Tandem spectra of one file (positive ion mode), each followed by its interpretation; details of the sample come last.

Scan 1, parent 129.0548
55.0186		4.8 C3H3O+ (C3H6O2 lost)
55.0549		22.4 C4H7+ (C2H2O3 lost)
56.9655		8.4
83.0497		100.0 C5H7O+ (CH2O2 lost)
87.0446		21.7 C4H7O2+ (C2H2O lost)
101.0601		4.1 C5H9O2+ (CO lost)
111.0443		18.3 C6H7O2+ (H2O lost)
129.0548		10.1 C6H9O3+ precursor
What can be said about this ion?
The ion is C6H9O3+. Observed at 20 s.

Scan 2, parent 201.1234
55.0550		4.4 C4H7+
60.0451		53.0 C2H6NO+
70.0295		5.0 C3H4NO+
70.9587		4.0
72.0450		4.7 C3H6NO+
72.9379		7.6
83.0496		4.5 C5H7O+
84.0449		20.9 C4H6NO+
86.0969		100.0 C5H12N+
87.0557		9.7 C3H7N2O+
90.0554		16.3 C3H8NO2+
90.9483		5.5
95.0496		5.0 C6H7O+
101.0603		4.2 C5H9O2+
113.0601		4.3 C6H9O2+ (C3H8N2O lost)
114.0913		10.2 C6H12NO+ (C3H5NO2 lost)
126.0918		5.6 C7H12NO+ (C2H5NO2 lost)
127.0390		12.5 C6H7O3+ (C3H10N2 lost)
128.1071		15.1 C7H14NO+ (C2H3NO2 lost)
137.0598		11.0 C8H9O2+ (CH8N2O lost)
141.0547		5.5 C7H9O3+ (C2H8N2 lost)
141.1020		5.6 C7H13N2O+ (C2H4O2 lost)
153.1023		18.0 C8H13N2O+ (CH4O2 lost)
155.0822		4.4 C7H11N2O2+ (C2H6O lost)
155.1180		8.3 C8H15N2O+ (CH2O2 lost)
156.1020		7.6 C8H14NO2+ (CH3NO lost)
173.1286		36.8 C8H17N2O2+ (CO lost)
183.0644		4.1
183.1128		10.3 C9H15N2O2+ (H2O lost)
201.1238		39.2 C9H17N2O3+ precursor
Annotation?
The ion is C9H17N2O3+. Observed at 21 s.

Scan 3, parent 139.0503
56.9655		13.2
67.0549		4.8
73.0654		4.3
84.0155		15.6
93.0208		7.0
93.0452		18.4 C5H5N2+ (CH2O2 lost)
95.0608		21.9 C5H7N2+ (CO2 lost)
121.0398		100.0 C6H5N2O+ (H2O lost)
139.0502		92.5 C6H7N2O2+ precursor
Annotation?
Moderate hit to Urocanic acid, C(=CC(=O)O)c1cnc[nH]1; C6H6N2O2 as [M+H]+. The formula is firmer than the structure. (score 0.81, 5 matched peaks). Observed at 17 s.

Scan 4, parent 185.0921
60.0451		17.2 C2H6NO+
67.0549		9.4 C5H7+
70.0658		60.4 C4H8N+
83.0498		5.3 C5H7O+
95.0496		100.0 C6H7O+ (C2H6N2O2 lost)
97.0288		24.4 C5H5O2+ (C3H8N2O lost)
111.0444		9.7 C6H7O2+ (C2H6N2O lost)
125.0713		6.8 C6H9N2O+ (C2H4O2 lost)
129.0550		6.8 C6H9O3+ (C2H4N2 lost)
139.0390		4.6 C7H7O3+ (CH6N2 lost)
139.0869		5.6 C7H11N2O+ (CH2O2 lost)
157.0492		5.5
157.0972		13.0 C7H13N2O2+ (CO lost)
159.0332		9.2
167.0826		6.0 C8H11N2O2+ (H2O lost)
185.0928		36.0 C8H13N2O3+ precursor
Which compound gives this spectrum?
C8H13N2O3+; most likely C8H12N2O3 as [M+H]+. No structure assigned. Observed at 21 s.
Chance of each structure for C8H12N2O3 [M+H]+: O=C1NC(CO)C(=O)N2CCCC12, p=49%; none of these, p=51%

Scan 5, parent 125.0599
55.0549		15.5 C4H7+ (C3H2O2 lost)
56.9655		8.6
65.0392		22.5 C5H5+ (C2H4O2 lost)
67.0549		100.0 C5H7+ (C2H2O2 lost)
79.0548		10.1 C6H7+ (CH2O2 lost)
81.0341		6.2 C5H5O+ (C2H4O lost)
82.0419		16.2
83.0497		19.3 C5H7O+ (C2H2O lost)
95.0497		5.2 C6H7O+ (CH2O lost)
96.0686		4.6
97.0289		10.0 C5H5O2+ (C2H4 lost)
97.0652		73.6 C6H9O+ (CO lost)
107.0331		7.6
125.0601		22.5 C7H9O2+ precursor
Annotation?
C7H9O2+; most likely C7H8O2 as [M+H]+. No structure assigned. Observed at 19 s.

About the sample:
The study covers: Botrytis cinerea, Bacillus subtilis
Instrument: Q Exactive HF
Sample: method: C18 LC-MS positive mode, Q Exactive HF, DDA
Dataset: Botrytis-Bacillus - Interaction
MassIVE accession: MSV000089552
